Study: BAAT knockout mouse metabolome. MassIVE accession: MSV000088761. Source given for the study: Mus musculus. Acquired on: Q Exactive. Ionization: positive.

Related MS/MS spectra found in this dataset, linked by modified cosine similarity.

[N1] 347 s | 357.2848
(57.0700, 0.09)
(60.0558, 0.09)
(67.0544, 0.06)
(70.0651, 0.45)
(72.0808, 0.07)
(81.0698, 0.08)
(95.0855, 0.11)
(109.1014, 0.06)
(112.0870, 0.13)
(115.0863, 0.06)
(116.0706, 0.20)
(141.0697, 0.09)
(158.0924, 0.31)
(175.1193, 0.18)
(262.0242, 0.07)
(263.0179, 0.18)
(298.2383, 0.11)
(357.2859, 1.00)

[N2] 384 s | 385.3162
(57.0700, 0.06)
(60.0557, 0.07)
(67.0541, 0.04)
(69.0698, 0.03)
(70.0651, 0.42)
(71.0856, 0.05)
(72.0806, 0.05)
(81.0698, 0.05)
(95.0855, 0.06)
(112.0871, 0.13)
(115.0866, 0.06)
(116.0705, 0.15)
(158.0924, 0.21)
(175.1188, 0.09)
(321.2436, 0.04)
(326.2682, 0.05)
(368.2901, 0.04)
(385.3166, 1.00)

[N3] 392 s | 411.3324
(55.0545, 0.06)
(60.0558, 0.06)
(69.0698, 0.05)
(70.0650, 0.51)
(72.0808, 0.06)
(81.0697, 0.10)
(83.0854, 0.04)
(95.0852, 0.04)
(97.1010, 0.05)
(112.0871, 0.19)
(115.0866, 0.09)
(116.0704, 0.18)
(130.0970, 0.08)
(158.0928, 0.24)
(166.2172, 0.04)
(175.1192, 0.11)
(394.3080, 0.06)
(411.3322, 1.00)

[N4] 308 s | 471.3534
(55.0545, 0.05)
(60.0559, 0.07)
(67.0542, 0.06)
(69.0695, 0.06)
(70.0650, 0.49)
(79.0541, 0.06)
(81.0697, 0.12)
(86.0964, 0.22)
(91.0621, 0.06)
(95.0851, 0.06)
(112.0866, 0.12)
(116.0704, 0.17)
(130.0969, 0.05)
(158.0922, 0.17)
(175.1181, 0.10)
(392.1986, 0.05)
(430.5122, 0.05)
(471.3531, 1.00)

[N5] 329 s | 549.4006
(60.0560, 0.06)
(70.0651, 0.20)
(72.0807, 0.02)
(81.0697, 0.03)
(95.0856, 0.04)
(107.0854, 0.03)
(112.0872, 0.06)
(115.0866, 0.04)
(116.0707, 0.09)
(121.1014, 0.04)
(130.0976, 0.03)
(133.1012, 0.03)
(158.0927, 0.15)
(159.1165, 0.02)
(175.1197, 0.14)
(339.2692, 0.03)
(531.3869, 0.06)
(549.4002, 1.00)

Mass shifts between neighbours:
N3 vs N2: delta m/z 26.0162, +C2H2
N2 vs N1: delta m/z 28.0314, +C2H4
N5 vs N3: delta m/z 138.0682, +C8H10O2
N4 vs N3: delta m/z 60.0210, +C2H4O2

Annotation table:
N2: [M+H]+, C20H40N4O3, CCCCCCCCCCCCCC(=O)NC(CCCN=C(N)N)C(=O)O, C14:0 N-Acyl Arginine [level 2] Chain isomers are possible.
N3: Level 3: C22H42N4O3 | [M+H]+ | FA 16:1 amide of arginine or isomer. Class: N-acyl amide.
N1: C18H36N4O3, [M+H]+: Arg-C12:0 or an isomer (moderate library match). C(CCN=C(N)N)C(NC(=O)CCCCCCCCCCC)C(=O)O Chain, branch and double-bond positions are not determined.
N5: Ion C30H53N4O5+, likely [M+H]+ of C30H52N4O5; structure open. Class: Steroids and steroid derivatives.
N4: Ion C24H47N4O5+, likely [M+H]+ of C24H46N4O5; structure open. Class: Carboxylic acids and derivatives.
